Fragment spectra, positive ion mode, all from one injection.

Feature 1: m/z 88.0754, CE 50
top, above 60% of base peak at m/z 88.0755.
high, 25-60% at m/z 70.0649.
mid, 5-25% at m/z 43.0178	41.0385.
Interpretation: C4H10NO+; most likely C4H9NO as [M+H]+. No structure assigned. Elutes at 14.5 min.
Ranked candidates for C4H9NO [M+H]+: 2-(1-Aziridinyl)ethanol, OCCN1CC1 (21%); Dimethylacetamide, CC(=O)N(C)C (5%); pyrrolidin-3-ol, OC1CCNC1 (5%); 2-methylazetidin-2-ol, CC1(O)CCN1 (3%); something else (66%)
Fragment ions: 88.0755 C4H10NO+ precursor; 70.0649 C4H8N+ (loss of H2O); 43.0178 C2H3O+ (loss of C2H7N); 41.0385 C3H5+ (loss of CH5NO)

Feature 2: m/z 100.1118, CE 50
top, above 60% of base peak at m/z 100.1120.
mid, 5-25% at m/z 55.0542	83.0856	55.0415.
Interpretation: The ion is C6H14N+. Elutes at 14.5 min.
Fragment ions: 100.1120 C6H14N+ precursor; 83.0856 C6H11+ (loss of NH3); 55.0542 C4H7+ (loss of C2H7N)

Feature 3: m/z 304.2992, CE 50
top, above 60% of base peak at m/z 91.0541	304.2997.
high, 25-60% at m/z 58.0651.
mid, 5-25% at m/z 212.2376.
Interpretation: [M]+ of C21H38N: Benzododecinium, CCCCCCCCCCCC[N+](C)(C)Cc1ccccc1, or an isomer much like it. Elutes at 14.5 min.
Ranked candidates for C21H38N [M]+: Benzododecinium, CCCCCCCCCCCC[N+](C)(C)Cc1ccccc1 (97%); something else (3%)
Fragment ions: 304.2997 C21H38N+ precursor; 212.2376 C14H30N+ (loss of C7H8); 91.0541 C7H7+; 58.0651 C3H8N+

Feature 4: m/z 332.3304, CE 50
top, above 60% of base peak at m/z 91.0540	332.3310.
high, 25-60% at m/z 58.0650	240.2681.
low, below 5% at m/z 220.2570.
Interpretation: The ion is C23H42N+. Elutes at 14.5 min.
Fragment ions: 332.3310 C23H42N+ precursor; 240.2681 C16H34N+ (loss of C7H8); 91.0540 C7H7+; 58.0650 C3H8N+

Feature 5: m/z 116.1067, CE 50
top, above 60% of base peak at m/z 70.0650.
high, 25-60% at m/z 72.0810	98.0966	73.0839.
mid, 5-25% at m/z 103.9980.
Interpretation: The ion is C6H14NO+. Elutes at 14.5 min.
Fragment ions: 98.0966 C6H12N+ (loss of H2O); 72.0810 C4H10N+ (loss of C2H4O); 70.0650 C4H8N+ (loss of C2H6O)

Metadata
MS platform: Thermo Orbitrap Exploris 240
This injection: run type: blank
Title: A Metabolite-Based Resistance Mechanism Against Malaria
